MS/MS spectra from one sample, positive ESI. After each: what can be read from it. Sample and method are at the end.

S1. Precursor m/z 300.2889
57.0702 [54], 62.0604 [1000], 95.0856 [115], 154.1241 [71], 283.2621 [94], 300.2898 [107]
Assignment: N-acylethanolamine; NAE 16:0; C18H37NO2; [M+H]+. Retention 437 s.
Assigned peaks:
300.2898 precursor
283.2621 C18H35O2+ loss of NH3
95.0856 C7H11+
62.0604 C2H8NO+
57.0702 C4H9+

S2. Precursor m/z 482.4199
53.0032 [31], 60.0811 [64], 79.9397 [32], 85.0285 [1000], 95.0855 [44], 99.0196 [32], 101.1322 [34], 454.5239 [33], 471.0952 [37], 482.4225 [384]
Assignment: The ion is C29H56NO4+. Class: Fatty Acyls. Confidence 1.00. Retention 504 s.
Assigned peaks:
482.4225 precursor
95.0855 C7H11+
85.0285 C4H5O2+
60.0811 C3H10N+

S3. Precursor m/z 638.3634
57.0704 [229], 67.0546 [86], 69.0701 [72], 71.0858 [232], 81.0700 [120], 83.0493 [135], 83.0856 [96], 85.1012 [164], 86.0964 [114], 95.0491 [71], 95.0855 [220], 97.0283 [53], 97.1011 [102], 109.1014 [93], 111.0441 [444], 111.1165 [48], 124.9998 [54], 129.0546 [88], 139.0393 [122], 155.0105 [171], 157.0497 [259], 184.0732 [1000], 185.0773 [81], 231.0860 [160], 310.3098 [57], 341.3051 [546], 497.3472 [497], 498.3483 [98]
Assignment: The ion is C30H57NO11P+. Class: Glycerophospholipids. Confidence 0.94. Retention 418 s.
Assigned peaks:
497.3472 C28H49O7+ loss of C2H8NO4P
341.3051 C21H41O3+
310.3098 C20H40NO+
231.0860 C10H15O6+
184.0732 C5H15NO4P+
157.0497 C7H9O4+
155.0105 C3H8O5P+
139.0393 C7H7O3+
129.0546 C6H9O3+
124.9998 C2H6O4P+
111.1165 C8H15+
111.0441 C6H7O2+
109.1014 C8H13+
97.1011 C7H13+
97.0283 C5H5O2+
95.0855 C7H11+
95.0491 C6H7O+
86.0964 C5H12N+
85.1012 C6H13+
83.0856 C6H11+
83.0493 C5H7O+
81.0700 C6H9+
71.0858 C5H11+
69.0701 C5H9+
67.0546 C5H7+
57.0704 C4H9+

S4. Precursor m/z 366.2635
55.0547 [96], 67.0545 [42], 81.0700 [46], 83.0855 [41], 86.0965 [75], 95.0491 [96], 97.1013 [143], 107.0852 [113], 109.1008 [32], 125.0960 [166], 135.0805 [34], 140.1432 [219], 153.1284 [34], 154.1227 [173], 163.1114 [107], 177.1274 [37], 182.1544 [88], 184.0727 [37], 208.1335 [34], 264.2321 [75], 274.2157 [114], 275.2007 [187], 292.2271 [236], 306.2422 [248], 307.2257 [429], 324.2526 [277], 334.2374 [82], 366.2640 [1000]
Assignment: The ion is C21H36NO4+. Confidence 0.99. Retention 421 s.
Assigned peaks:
366.2640 precursor
334.2374 C20H32NO3+ loss of CH4O
324.2526 C19H34NO3+ loss of C2H2O
307.2257 C19H31O3+ loss of C2H5NO
306.2422 C19H32NO2+ loss of C2H4O2
292.2271 C18H30NO2+ loss of C3H6O2
275.2007 C18H27O2+ loss of C3H9NO2
274.2157 C18H28NO+ loss of C3H8O3
264.2321 C17H30NO+ loss of C4H6O3
208.1335 C12H18NO2+ loss of C9H18O2
182.1544 C11H20NO+ loss of C10H16O3
177.1274 C12H17O+ loss of C9H19NO3
163.1114 C11H15O+
154.1227 C9H16NO+
140.1432 C9H18N+
135.0805 C9H11O+
125.0960 C8H13O+
109.1008 C8H13+
107.0852 C8H11+
97.1013 C7H13+
95.0491 C6H7O+
86.0965 C5H12N+
83.0855 C6H11+
81.0700 C6H9+
67.0545 C5H7+
55.0547 C4H7+

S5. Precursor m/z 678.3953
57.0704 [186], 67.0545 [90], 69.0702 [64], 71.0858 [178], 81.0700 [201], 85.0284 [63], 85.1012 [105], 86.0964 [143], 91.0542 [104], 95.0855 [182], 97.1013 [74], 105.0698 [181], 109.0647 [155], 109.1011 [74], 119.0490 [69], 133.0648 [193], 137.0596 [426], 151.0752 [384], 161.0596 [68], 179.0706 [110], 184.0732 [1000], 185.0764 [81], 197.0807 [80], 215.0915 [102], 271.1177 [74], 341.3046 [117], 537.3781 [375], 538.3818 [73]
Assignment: The ion is C33H61NO11P+. Class: Glycerophospholipids. Confidence 0.91. Retention 431 s.
Assigned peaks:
537.3781 C31H53O7+ loss of C2H8NO4P
341.3046 C21H41O3+
271.1177 C13H19O6+
215.0915 C10H15O5+
197.0807 C10H13O4+
184.0732 C5H15NO4P+
179.0706 C10H11O3+
161.0596 C10H9O2+
151.0752 C9H11O2+
137.0596 C8H9O2+
133.0648 C9H9O+
119.0490 C8H7O+
109.1011 C8H13+
109.0647 C7H9O+
105.0698 C8H9+
97.1013 C7H13+
95.0855 C7H11+
91.0542 C7H7+
86.0964 C5H12N+
85.1012 C6H13+
85.0284 C4H5O2+
81.0700 C6H9+
71.0858 C5H11+
69.0702 C5H9+
67.0545 C5H7+
57.0704 C4H9+

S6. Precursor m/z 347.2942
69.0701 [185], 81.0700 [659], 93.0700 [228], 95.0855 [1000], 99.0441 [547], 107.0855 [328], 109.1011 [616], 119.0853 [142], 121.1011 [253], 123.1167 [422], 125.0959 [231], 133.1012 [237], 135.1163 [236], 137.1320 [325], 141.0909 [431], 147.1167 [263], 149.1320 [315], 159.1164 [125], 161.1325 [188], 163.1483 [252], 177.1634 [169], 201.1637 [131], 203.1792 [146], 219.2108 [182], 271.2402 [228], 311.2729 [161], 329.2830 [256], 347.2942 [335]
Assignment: The ion is C23H39O2+. Confidence 0.98. Retention 490 s.
Assigned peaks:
347.2942 precursor
329.2830 C23H37O+ loss of H2O
311.2729 C23H35+ loss of 2 H2O
219.2108 C16H27+ loss of C7H12O2
203.1792 C15H23+ loss of C8H16O2
201.1637 C15H21+ loss of C8H18O2
177.1634 C13H21+ loss of C10H18O2
163.1483 C12H19+ loss of C11H20O2
161.1325 C12H17+ loss of C11H22O2
159.1164 C12H15+ loss of C11H24O2
149.1320 C11H17+ loss of C12H22O2
147.1167 C11H15+
141.0909 C8H13O2+
137.1320 C10H17+
135.1163 C10H15+
133.1012 C10H13+
125.0959 C8H13O+
123.1167 C9H15+
121.1011 C9H13+
119.0853 C9H11+
109.1011 C8H13+
107.0855 C8H11+
99.0441 C5H7O2+
95.0855 C7H11+
93.0700 C7H9+
81.0700 C6H9+
69.0701 C5H9+

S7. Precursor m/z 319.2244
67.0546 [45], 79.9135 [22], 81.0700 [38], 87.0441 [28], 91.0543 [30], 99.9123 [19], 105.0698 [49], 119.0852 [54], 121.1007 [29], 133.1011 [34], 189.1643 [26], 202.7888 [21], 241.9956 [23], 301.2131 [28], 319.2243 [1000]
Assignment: The ion is C18H32NaO3+. Another ion of the same compound would help confirm this. Confidence 0.94. Retention 419 s.
Assigned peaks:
319.2243 precursor
301.2131 C18H30NaO2+ loss of H2O
189.1643 C14H21+ loss of C4H11NaO3
133.1011 C10H13+ loss of C8H19NaO3
121.1007 C9H13+ loss of C9H19NaO3
119.0852 C9H11+
105.0698 C8H9+
91.0543 C7H7+
87.0441 C4H7O2+
81.0700 C6H9+
67.0546 C5H7+

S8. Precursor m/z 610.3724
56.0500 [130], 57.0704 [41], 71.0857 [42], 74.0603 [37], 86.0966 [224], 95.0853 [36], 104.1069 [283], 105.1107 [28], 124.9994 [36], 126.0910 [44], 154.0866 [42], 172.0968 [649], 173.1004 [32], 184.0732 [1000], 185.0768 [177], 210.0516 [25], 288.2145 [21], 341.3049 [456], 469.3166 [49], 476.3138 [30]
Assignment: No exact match. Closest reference: LPC 18:0 ([M+H]+ 524.3711), shifted by +86.0004 (+C3H2O3). So [M+H]+ of C29H56NO10P. The formula is firmer than the structure. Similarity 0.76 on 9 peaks. Retention 413 s.
Assigned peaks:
341.3049 C21H41O3+
184.0732 C5H15NO4P+
172.0968 C8H14NO3+
124.9994 C2H6O4P+
104.1069 C5H14NO+
95.0853 C7H11+
86.0966 C5H12N+

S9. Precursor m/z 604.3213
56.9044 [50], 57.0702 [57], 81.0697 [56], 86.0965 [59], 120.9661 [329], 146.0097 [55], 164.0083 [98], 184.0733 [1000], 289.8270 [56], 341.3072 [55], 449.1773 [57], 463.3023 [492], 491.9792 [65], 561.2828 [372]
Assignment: The ion is C27H52NNaO10P+. Class: Glycerophospholipids. Another ion of the same compound would help confirm this. Confidence 0.97. Retention 418 s.
Assigned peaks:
463.3023 C25H44NaO6+ loss of C2H8NO4P
164.0083 C2H8NNaO4P+
86.0965 C5H12N+
81.0697 C6H9+
57.0702 C4H9+

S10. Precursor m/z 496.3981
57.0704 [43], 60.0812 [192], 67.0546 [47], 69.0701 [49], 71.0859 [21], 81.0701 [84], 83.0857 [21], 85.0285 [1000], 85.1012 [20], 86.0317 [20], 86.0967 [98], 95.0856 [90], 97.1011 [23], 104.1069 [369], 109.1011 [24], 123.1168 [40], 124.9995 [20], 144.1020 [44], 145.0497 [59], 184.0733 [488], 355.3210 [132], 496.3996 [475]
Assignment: [M+H]+ of CAR 22:2;O, C29H53NO5 (rule-based lipid annotation). Retention 420 s.
Assigned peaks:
496.3996 precursor
355.3210 C22H43O3+ loss of C7H11NO2
184.0733 C9H12O4+•
145.0497 C6H9O4+
144.1020 C7H14NO2+
104.1069 C5H14NO+
95.0856 C7H11+
86.0967 C5H12N+
85.0285 C4H5O2+
81.0701 C6H9+
69.0701 C5H9+
67.0546 C5H7+
60.0812 C3H10N+
57.0704 C4H9+

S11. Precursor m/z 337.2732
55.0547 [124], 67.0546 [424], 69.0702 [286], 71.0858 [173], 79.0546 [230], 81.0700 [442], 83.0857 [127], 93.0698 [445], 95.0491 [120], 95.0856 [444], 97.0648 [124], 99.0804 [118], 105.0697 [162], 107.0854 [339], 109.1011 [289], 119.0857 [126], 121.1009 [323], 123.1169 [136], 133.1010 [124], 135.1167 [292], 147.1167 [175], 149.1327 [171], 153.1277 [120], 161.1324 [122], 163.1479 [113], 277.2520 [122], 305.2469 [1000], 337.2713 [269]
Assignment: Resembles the [M+H-H2O]+ spectrum of FA 18:1;O methyl ester (m/z 295.2632); the precursor differs by +C2H2O. That gives C21H37O3+. Probably an acetyl group added; the site is not known. Treat the relationship as a lead only. Retention 434 s.
Assigned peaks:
337.2713 precursor
305.2469 C20H33O2+ loss of CH4O
163.1479 C12H19+ loss of C9H18O3
161.1324 C12H17+ loss of C9H20O3
153.1277 C10H17O+ loss of C11H20O2
149.1327 C11H17+ loss of C10H20O3
147.1167 C11H15+ loss of C10H22O3
135.1167 C10H15+
133.1010 C10H13+
123.1169 C9H15+
121.1009 C9H13+
119.0857 C9H11+
109.1011 C8H13+
107.0854 C8H11+
105.0697 C8H9+
99.0804 C6H11O+
97.0648 C6H9O+
95.0856 C7H11+
93.0698 C7H9+
83.0857 C6H11+
81.0700 C6H9+
79.0546 C6H7+
71.0858 C5H11+
69.0702 C5H9+
67.0546 C5H7+
55.0547 C4H7+

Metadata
Organism: Mus musculus
Acquired on: Q Exactive
Preparation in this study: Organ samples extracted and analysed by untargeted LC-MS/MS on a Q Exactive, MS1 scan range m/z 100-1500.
Sample metadata: material: heart; sex: female
Data set: ABX 3D Mouse Plates 22-28
